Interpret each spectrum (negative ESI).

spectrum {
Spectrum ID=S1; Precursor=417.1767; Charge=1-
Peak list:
59.014 -> I=100 "C2H3O2-"
61.988 -> I=13
71.014 -> I=30 "C3H3O2-"
74.025 -> I=10
89.024 -> I=27 "C3H5O3-"
101.024 -> I=25 "C4H5O3-"
113.024 -> I=13 "C5H5O3-"
113.036 -> I=14
119.035 -> I=10 "C4H7O4-"
161.046 -> I=19 "C6H9O5-"
337.152 -> I=13 "C14H25O9-"
357.157 -> I=24 "C17H25O8-"
381.177 -> I=21
399.189 -> I=10
}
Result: Ion formula C19H29O10-; adduct and structure open. Collision energy 27.5.

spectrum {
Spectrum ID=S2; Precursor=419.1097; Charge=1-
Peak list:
147.033 -> I=9 "C8H5NO2-•"
148.041 -> I=7 "C8H6NO2-"
176.035 -> I=9 "C9H6NO3-"
199.087 -> I=4 "C12H11N2O-"
215.119 -> I=9 "C13H15N2O-"
240.091 -> I=5 "C14H12N2O2-•"
241.099 -> I=5 "C14H13N2O2-"
243.078 -> I=4 "C13H11N2O3-"
269.057 -> I=5 "C14H9N2O4-"
281.093 -> I=7 "C16H13N2O3-"
299.104 -> I=8 "C16H15N2O4-"
357.108 -> I=5 "C18H17N2O6-"
375.121 -> I=7 "C18H19N2O7-"
419.110 -> I=100 "precursor"
}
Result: Ion C19H19N2O9-, likely [M-H]- of C19H20N2O9; structure open. Collision energy 27.5.

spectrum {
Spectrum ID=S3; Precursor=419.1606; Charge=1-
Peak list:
59.014 -> I=10 "C2H3O2-"
71.014 -> I=27 "C3H3O2-"
73.041 -> I=18 "C2H5N2O-"
88.040 -> I=34 "C3H6NO2-"
115.004 -> I=39 "C4H3O4-"
115.088 -> I=13 "C5H11N2O-"
116.072 -> I=9 "C5H10NO2-"
132.030 -> I=27 "C4H6NO4-"
163.088 -> I=9 "C9H11N2O-"
285.139 -> I=38 "C12H21N4O2S-"
303.149 -> I=45 "C12H23N4O3S-"
304.133 -> I=39
375.169 -> I=12
419.160 -> I=100 "precursor"
}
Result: Ion formula C16H27N4O7S-; adduct and structure open. Collision energy 27.5.

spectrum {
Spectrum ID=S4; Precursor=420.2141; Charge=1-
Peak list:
58.030 -> I=11 "C2H4NO-"
91.055 -> I=8 "C7H7-"
129.103 -> I=15 "C6H13N2O-"
147.045 -> I=17 "C9H7O2-"
152.072 -> I=9 "C8H10NO2-"
164.072 -> I=42 "C9H10NO2-"
168.114 -> I=17 "C8H14N3O-"
186.125 -> I=34 "C8H16N3O2-"
210.125 -> I=20 "C10H16N3O2-"
233.166 -> I=10 "C14H21N2O-"
290.187 -> I=9 "C16H24N3O2-"
376.188 -> I=100 "C19H26N3O5-"
377.190 -> I=9
420.214 -> I=20 "precursor"
}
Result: Ion C21H30N3O6-, likely [M-H]- of C21H31N3O6; structure open. Collision energy 27.5.
Chance of each structure for C21H31N3O6 [M-H]-: CC(=O)NC(C(=O)NC(CC(C)C)C(=O)NC(Cc1ccccc1)C(=O)O)C(C)O (in silico): 0.11; CCC(C)C(NC(=O)C(NC(C)=O)C(C)O)C(=O)NC(Cc1ccccc1)C(=O)O (in silico): 0.05; other: 0.84

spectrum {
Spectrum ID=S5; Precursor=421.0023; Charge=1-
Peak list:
57.034 -> I=4
67.019 -> I=3
69.099 -> I=2
69.103 -> I=4
78.919 -> I=3
78.959 -> I=3
85.030 -> I=17 "C4H5O2-"
87.009 -> I=29 "C3H3O3-"
96.970 -> I=2
111.009 -> I=90 "C5H3O3-"
129.019 -> I=5 "C5H5O4-"
173.009 -> I=5 "C6H5O6-"
191.020 -> I=100 "C6H7O7-"
192.023 -> I=2
}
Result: Formula only (level 4): C10H15O16P, [M-H]-. Collision energy 27.5.

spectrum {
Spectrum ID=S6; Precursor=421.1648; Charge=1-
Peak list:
57.034 -> I=3
59.014 -> I=4 "C2H3O2-"
61.988 -> I=5
70.030 -> I=9 "C3H4NO-"
71.050 -> I=16 "C4H7O-"
87.056 -> I=5 "C3H7N2O-"
99.045 -> I=6 "C5H7O2-"
130.033 -> I=11 "C5H8NOS-"
146.082 -> I=77 "C6H12NO3-"
208.038 -> I=4
217.119 -> I=18 "C9H17N2O4-"
223.061 -> I=10 "C11H11O5-"
277.123 -> I=100 "C11H21N2O4S-"
278.125 -> I=6
}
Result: Ion C17H29N2O8S-, likely [M-H]- of C17H30N2O8S; structure open. Collision energy 27.5.
Chance of each structure for C17H30N2O8S [M-H]-: COC(=O)CC(SCCNC(=O)CCNC(=O)C(O)C(C)(C)CO)C(=O)OC: 0.08; CC(C)(CO)C(O)C(=O)NCCC(=O)NCCSC(=O)CC(O)CCC(=O)O: 0.04; other: 0.88

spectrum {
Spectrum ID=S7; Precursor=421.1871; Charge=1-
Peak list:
59.014 -> I=27 "C2H3O2-"
125.024 -> I=8 "C6H5O3-"
137.024 -> I=26 "C7H5O3-"
138.032 -> I=8 "C7H6O3-•"
139.040 -> I=13 "C7H7O3-"
151.040 -> I=8 "C8H7O3-"
177.056 -> I=6 "C10H9O3-"
180.043 -> I=7 "C9H8O4-•"
181.050 -> I=11 "C9H9O4-"
195.066 -> I=23 "C10H11O4-"
361.129 -> I=7 "C19H21O7-"
391.140 -> I=11 "C20H23O8-"
406.163 -> I=26 "C21H26O8-•"
421.187 -> I=100 "precursor"
}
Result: Ion formula C22H29O8-; adduct and structure open. Class: Dibenzylbutane lignans. Collision energy 27.5.

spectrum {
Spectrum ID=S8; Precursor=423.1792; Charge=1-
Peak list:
55.019 -> I=6 "C3H3O-"
59.014 -> I=46 "C2H3O2-"
71.014 -> I=54 "C3H3O2-"
73.030 -> I=36 "C3H5O2-"
83.014 -> I=14 "C4H3O2-"
85.029 -> I=30 "C4H5O2-"
89.024 -> I=11 "C3H5O3-"
99.009 -> I=12 "C4H3O3-"
101.024 -> I=64 "C4H5O3-"
113.024 -> I=26 "C5H5O3-"
161.046 -> I=18 "C6H9O5-"
225.149 -> I=11
291.181 -> I=100 "C14H27O6-"
292.185 -> I=6
}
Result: Formula C18H33O9P ([M-H]-), rings plus double bonds: 3. No structure assigned. Collision energy 27.5.

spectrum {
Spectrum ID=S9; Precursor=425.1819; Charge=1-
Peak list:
59.014 -> I=100 "C2H3O2-"
61.988 -> I=7
71.014 -> I=51 "C3H3O2-"
85.030 -> I=12 "C4H5O2-"
89.024 -> I=55 "C3H5O3-"
101.024 -> I=29 "C4H5O3-"
113.025 -> I=18 "C5H5O3-"
119.035 -> I=20 "C4H7O4-"
171.082 -> I=9
186.105 -> I=38
201.128 -> I=89 "C14H17O-"
245.118 -> I=95 "C15H17O3-"
246.121 -> I=8
425.181 -> I=53 "precursor"
}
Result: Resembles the [M-H]- spectrum of Benzenepentanoic acid, beta-(hexopyranosyloxy)- (O=C(O)CC(CCc1ccccc1)OC1OC(CO)C(O)C(O)C1O, m/z 355.1398); the precursor differs by +C4H6O. (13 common, 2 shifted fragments) Formula C21H30O9, [M-H]-. The link is tentative. Collision energy 27.5.

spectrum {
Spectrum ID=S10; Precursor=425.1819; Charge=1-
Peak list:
59.014 -> I=64 "C2H3O2-"
71.014 -> I=30 "C3H3O2-"
89.024 -> I=27 "C3H5O3-"
101.025 -> I=15 "C4H5O3-"
113.025 -> I=9 "C5H5O3-"
119.035 -> I=11 "C4H7O4-"
171.082 -> I=8
186.105 -> I=34 "C13H14O-•"
199.113 -> I=6 "C14H15O-"
201.128 -> I=100 "C14H17O-"
202.132 -> I=6
245.118 -> I=80 "C15H17O3-"
246.122 -> I=6
425.182 -> I=61 "precursor"
}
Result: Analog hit: Hexose + | CC1=CC(=O)CC(C)(C)C1(O)C=CC(=O)COC1OC(CO)C(O)C(O)C1O | [M-H]- | delta +26.0157 | +C2H2. 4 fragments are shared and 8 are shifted. Formula C21H30O9, [M-H]-. Treat the relationship as a lead only. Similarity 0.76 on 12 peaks. Collision energy 27.5.

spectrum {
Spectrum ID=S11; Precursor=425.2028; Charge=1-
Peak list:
59.014 -> I=89 "C2H3O2-"
71.014 -> I=38 "C3H3O2-"
73.029 -> I=12 "C3H5O2-"
85.029 -> I=14 "C4H5O2-"
89.024 -> I=20 "C3H5O3-"
99.926 -> I=15
100.934 -> I=11
101.024 -> I=28 "C4H5O3-"
113.025 -> I=19 "C5H5O3-"
115.921 -> I=17
116.929 -> I=13
159.103 -> I=18 "C8H15O3-"
161.046 -> I=18 "C6H9O5-"
365.181 -> I=100 "C16H29O9-"
}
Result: Ion formula C18H33O11-; adduct and structure open. Collision energy 27.5.

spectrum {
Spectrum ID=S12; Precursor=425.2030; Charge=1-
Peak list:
59.014 -> I=100 "C2H3O2-"
71.014 -> I=50 "C3H3O2-"
89.024 -> I=39 "C3H5O3-"
98.956 -> I=23
99.926 -> I=49
100.934 -> I=32
101.024 -> I=34 "C4H5O3-"
115.921 -> I=49
116.929 -> I=23
145.030 -> I=21 "C9H5O2-"
207.067 -> I=19 "C11H11O4-"
262.965 -> I=33
365.181 -> I=98 "C16H29O9-"
379.161 -> I=22 "C16H27O10-"
}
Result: Ion formula C18H33O11-; adduct and structure open. Collision energy 27.5.

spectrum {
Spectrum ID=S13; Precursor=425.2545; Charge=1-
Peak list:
59.014 -> I=100 "C2H3O2-"
291.196 -> I=4
}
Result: Ion formula C23H37O7-; adduct and structure open. Collision energy 27.5.

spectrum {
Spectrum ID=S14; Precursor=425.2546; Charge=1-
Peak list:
59.014 -> I=100 "C2H3O2-"
291.196 -> I=3
}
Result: Ion formula C23H37O7-; adduct and structure open. Collision energy 27.5.

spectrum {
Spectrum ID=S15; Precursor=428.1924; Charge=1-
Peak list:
59.014 -> I=82 "C2H3O2-"
71.014 -> I=55 "C3H3O2-"
73.029 -> I=17 "C3H5O2-"
85.029 -> I=27 "C4H5O2-"
87.009 -> I=18 "C3H3O3-"
89.024 -> I=32 "C3H5O3-"
101.024 -> I=35 "C4H5O3-"
113.025 -> I=25 "C5H5O3-"
137.097 -> I=19 "C9H13O-"
161.046 -> I=67 "C6H9O5-"
205.123 -> I=100 "C13H17O2-"
223.134 -> I=25 "C13H19O3-"
267.124 -> I=17 "C14H19O5-"
367.175 -> I=18
}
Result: Ion formula C20H30NO9-; adduct and structure open. Collision energy 27.5.

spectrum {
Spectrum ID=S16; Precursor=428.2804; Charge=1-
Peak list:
61.988 -> I=2
95.933 -> I=2
96.009 -> I=2 "C4H2NO2-"
124.004 -> I=2
126.020 -> I=4 "C5H4NO3-"
139.027 -> I=5 "C6H5NO3-•"
168.103 -> I=26 "C9H14NO2-"
194.119 -> I=3 "C11H16NO2-"
196.097 -> I=13 "C10H14NO3-"
231.176 -> I=2 "C16H23O-"
327.246 -> I=2
356.225 -> I=2 "C22H30NO3-"
384.293 -> I=4
428.280 -> I=100 "precursor"
}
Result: Ion C26H38NO4-, likely [M-H]- of C26H39NO4; structure open. Class: Organooxygen compounds. Collision energy 27.5.
Chance of each structure for C26H39NO4 [M-H]-: CCC(C)c1c(O)c(C(=O)C2C3C(C)CC(C)CC3C=CC2C2(C)OC2C)c(O)n1C: 0.25; CC(C)CC1C(=O)C(=C(O)C2C3C(C)CC(C)CC3C=CC2C2(C)OC2C)C(=O)N1C: 0.06; C=C(C(C)O)C1C=CC2CC(C)CC(C)C2C1C(O)=C1C(=O)C(C(C)CC)N(C)C1=O: 0.03; other: 0.66

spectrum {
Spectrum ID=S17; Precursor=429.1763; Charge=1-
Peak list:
59.014 -> I=100 "C2H3O2-"
71.014 -> I=41 "C3H3O2-"
85.029 -> I=8 "C4H5O2-"
89.024 -> I=58 "C3H5O3-"
99.045 -> I=8 "C5H7O2-"
101.024 -> I=25 "C4H5O3-"
113.024 -> I=17 "C5H5O3-"
119.035 -> I=25 "C4H7O4-"
161.134 -> I=24
179.056 -> I=9
205.123 -> I=52 "C13H17O2-"
249.113 -> I=86 "C14H17O4-"
250.117 -> I=6
429.176 -> I=23 "precursor"
}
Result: Level 3: related to the [M-H]- ion of 12:4+3O fatty acyl hexoside, O=C(O)CC1CCC(=O)C1CC=CCCOC1OC(CO)C(O)C(O)C1O, with +C2H2O (+42.0106 Da). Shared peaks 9, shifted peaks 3. Likely C20H30O10, observed as [M-H]-. Most simply an acetyl group added, position undetermined. The formula is firmer than the structure. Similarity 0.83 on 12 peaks. Collision energy 27.5.

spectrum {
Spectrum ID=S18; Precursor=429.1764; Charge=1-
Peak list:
59.014 -> I=100 "C2H3O2-"
71.014 -> I=47 "C3H3O2-"
85.029 -> I=5 "C4H5O2-"
89.024 -> I=52 "C3H5O3-"
99.045 -> I=7 "C5H7O2-"
101.025 -> I=24 "C4H5O3-"
113.024 -> I=22 "C5H5O3-"
119.035 -> I=22 "C4H7O4-"
161.133 -> I=17
179.055 -> I=7
205.123 -> I=42 "C13H17O2-"
249.113 -> I=67 "C14H17O4-"
250.117 -> I=5
429.175 -> I=10 "precursor"
}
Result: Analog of 12:4+3O fatty acyl hexoside (O=C(O)CC1CCC(=O)C1CC=CCCOC1OC(CO)C(O)C(O)C1O); mass difference +42.0106, +C2H2O. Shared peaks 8, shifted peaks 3. Formula C20H30O10, [M-H]-. Likely change: an acetyl group added. The scaffold is a hypothesis. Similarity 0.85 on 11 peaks. Collision energy 27.5.

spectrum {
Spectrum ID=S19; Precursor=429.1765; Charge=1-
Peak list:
59.014 -> I=100 "C2H3O2-"
71.014 -> I=15 "C3H3O2-"
89.025 -> I=14 "C3H5O3-"
97.066 -> I=7 "C6H9O-"
101.025 -> I=9 "C4H5O3-"
107.050 -> I=19 "C7H7O-"
113.024 -> I=8 "C5H5O3-"
161.097 -> I=14 "C11H13O-"
187.113 -> I=20 "C13H15O-"
205.123 -> I=8 "C13H17O2-"
223.134 -> I=86 "C13H19O3-"
249.113 -> I=9 "C14H17O4-"
267.124 -> I=94 "C14H19O5-"
429.177 -> I=11 "precursor"
}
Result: Ion C20H29O10-, likely [M-H]- of C20H30O10; structure open. Collision energy 27.5.

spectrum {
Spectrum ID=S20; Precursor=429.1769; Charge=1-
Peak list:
59.014 -> I=100 "C2H3O2-"
71.014 -> I=14 "C3H3O2-"
73.029 -> I=7 "C3H5O2-"
83.014 -> I=6 "C4H3O2-"
89.024 -> I=13 "C3H5O3-"
101.024 -> I=12 "C4H5O3-"
107.050 -> I=8 "C7H7O-"
113.024 -> I=9 "C5H5O3-"
187.113 -> I=6 "C13H15O-"
223.134 -> I=72 "C13H19O3-"
224.137 -> I=6
249.114 -> I=7 "C14H17O4-"
267.124 -> I=46 "C14H19O5-"
285.042 -> I=6
}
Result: Ion C20H29O10-, likely [M-H]- of C20H30O10; structure open. Collision energy 27.5.

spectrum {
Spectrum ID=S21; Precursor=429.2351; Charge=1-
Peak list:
74.025 -> I=24 "C2H4NO2-"
101.072 -> I=21 "C4H9N2O-"
109.041 -> I=7 "C5H5N2O-"
127.051 -> I=32 "C5H7N2O2-"
128.035 -> I=7 "C5H6NO3-"
129.103 -> I=6 "C6H13N2O-"
130.087 -> I=8 "C6H12NO2-"
143.119 -> I=18 "C7H15N2O-"
145.062 -> I=36 "C5H9N2O3-"
180.102 -> I=5 "C10H14NO2-"
187.108 -> I=9 "C8H15N2O3-"
256.203 -> I=7 "C13H26N3O2-"
411.225 -> I=37 "C19H31N4O6-"
429.235 -> I=100 "precursor"
}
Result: Ion C19H33N4O7-, likely [M-H]- of C19H34N4O7; structure open. Class: Polypeptides. Collision energy 27.5.

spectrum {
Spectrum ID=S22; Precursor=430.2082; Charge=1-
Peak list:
72.009 -> I=12 "C2H2NO2-"
88.041 -> I=3
88.988 -> I=2
147.045 -> I=36 "C9H7O2-"
164.072 -> I=100 "C9H10NO2-"
165.075 -> I=2
}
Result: Formula only (level 4): ion C20H32NO9-; adduct uncertain. Collision energy 27.5.

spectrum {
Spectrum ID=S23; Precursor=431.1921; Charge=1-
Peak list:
59.014 -> I=47 "C2H3O2-"
71.014 -> I=16 "C3H3O2-"
85.030 -> I=4 "C4H5O2-"
89.024 -> I=22 "C3H5O3-"
99.045 -> I=15 "C5H7O2-"
101.024 -> I=11 "C4H5O3-"
113.024 -> I=8 "C5H5O3-"
119.035 -> I=6 "C4H7O4-"
189.128 -> I=4
207.139 -> I=15 "C13H19O2-"
208.142 -> I=3
251.129 -> I=100 "C14H19O4-"
252.132 -> I=8
431.191 -> I=31 "precursor"
}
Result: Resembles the [M-H]- spectrum of 12:4+3O fatty acyl hexoside (O=C(O)CC1CCC(=O)C1CC=CCCOC1OC(CO)C(O)C(O)C1O, m/z 387.1661); the precursor differs by +C2H4O. 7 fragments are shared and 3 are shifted. That gives C20H32O10 ([M-H]-). The link is tentative. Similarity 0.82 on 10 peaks. Collision energy 27.5.

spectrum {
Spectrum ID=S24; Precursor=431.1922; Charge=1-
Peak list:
52.964 -> I=8
59.014 -> I=69 "C2H3O2-"
71.014 -> I=28 "C3H3O2-"
89.024 -> I=32 "C3H5O3-"
99.045 -> I=23 "C5H7O2-"
101.024 -> I=12 "C4H5O3-"
113.024 -> I=9 "C5H5O3-"
119.035 -> I=10 "C4H7O4-"
189.130 -> I=11
207.139 -> I=23 "C13H19O2-"
251.129 -> I=100 "C14H19O4-"
295.834 -> I=9
317.924 -> I=9
431.191 -> I=32 "precursor"
}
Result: Level 3: related to the [M-H]- ion of 12:4+3O fatty acyl hexoside, O=C(O)CC1CCC(=O)C1CC=CCCOC1OC(CO)C(O)C(O)C1O, with +C2H4O (+44.0262 Da). 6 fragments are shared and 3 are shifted. That gives C20H32O10 ([M-H]-). The link is tentative. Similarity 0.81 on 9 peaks. Collision energy 27.5.

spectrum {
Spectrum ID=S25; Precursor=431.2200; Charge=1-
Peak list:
78.959 -> I=71 "O3P-"
96.970 -> I=5 "H2O4P-"
150.980 -> I=2
152.996 -> I=100 "C3H6O5P-"
171.007 -> I=3
431.220 -> I=12 "precursor"
}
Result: [M-H]- of LPA 18:3, C21H37O7P. Collision energy 27.5.

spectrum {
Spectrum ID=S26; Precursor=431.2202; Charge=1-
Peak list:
78.959 -> I=55 "O3P-"
96.960 -> I=2
96.970 -> I=6 "H2O4P-"
152.996 -> I=100 "C3H6O5P-"
171.006 -> I=4
431.221 -> I=8 "precursor"
}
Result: [M-H]- of LPA 18:3, C21H37O7P. Collision energy 27.5.

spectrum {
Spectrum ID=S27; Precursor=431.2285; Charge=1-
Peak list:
59.014 -> I=100 "C2H3O2-"
71.014 -> I=9 "C3H3O2-"
73.029 -> I=3 "C3H5O2-"
85.030 -> I=5 "C4H5O2-"
89.024 -> I=3 "C3H5O3-"
101.024 -> I=9 "C4H5O3-"
113.024 -> I=5 "C5H5O3-"
161.046 -> I=9 "C6H9O5-"
268.037 -> I=16
269.044 -> I=6
283.061 -> I=4
311.056 -> I=5
341.068 -> I=2
371.207 -> I=24 "C19H31O7-"
}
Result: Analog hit: 3,5,5-Trimethyl-4-[3-(beta-D-glucopyranosyloxy)butyl]-2-cyclohexene-1-one | CC1=CC(=O)CC(C)(C)C1CCC(C)OC1OC(CO)C(O)C(O)C1O | [M+HCOO]- | delta +14.0157 | +CH2. 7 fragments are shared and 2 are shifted. That gives C20H34O7 ([M+HCOO]-). Most simply one more CH2 (methylated form or homolog), position undetermined. Treat the relationship as a lead only. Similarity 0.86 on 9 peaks. Collision energy 27.5.

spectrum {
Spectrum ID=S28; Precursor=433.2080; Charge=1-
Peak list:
59.014 -> I=96 "C2H3O2-"
71.014 -> I=65 "C3H3O2-"
73.029 -> I=23 "C3H5O2-"
85.030 -> I=10 "C4H5O2-"
89.024 -> I=100 "C3H5O3-"
99.009 -> I=27 "C4H3O3-"
101.024 -> I=45 "C4H5O3-"
113.025 -> I=17 "C5H5O3-"
119.035 -> I=14 "C4H7O4-"
131.035 -> I=16 "C5H7O4-"
149.046 -> I=52 "C5H9O5-"
191.056 -> I=12 "C7H11O6-"
227.165 -> I=7 "C13H23O3-"
301.165 -> I=8 "C15H25O6-"
}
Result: Ion formula C20H33O10-; adduct and structure open. Collision energy 27.5.

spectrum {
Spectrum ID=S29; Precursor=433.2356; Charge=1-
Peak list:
78.959 -> I=63 "O3P-"
96.970 -> I=5 "H2O4P-"
152.996 -> I=100 "C3H6O5P-"
171.007 -> I=3
433.236 -> I=16 "precursor"
}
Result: Ion C21H38O7P-, likely [M-H]- of C21H39O7P; structure open. Class: Glycerophospholipids. Collision energy 27.5.

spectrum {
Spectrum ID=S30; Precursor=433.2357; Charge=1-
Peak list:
78.959 -> I=54 "O3P-"
96.970 -> I=7 "H2O4P-"
152.996 -> I=100 "C3H6O5P-"
171.006 -> I=4 "C3H8O6P-"
433.236 -> I=10 "precursor"
}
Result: Ion C21H38O7P-, likely [M-H]- of C21H39O7P; structure open. Class: Glycerophospholipids. Collision energy 27.5.

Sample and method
Organism listed for the study: Pinellia ternata
Mass spectrometer: Q Exactive
Title: Reference metabolome of Pinellia ternata, several tissues, redundant spectra removed
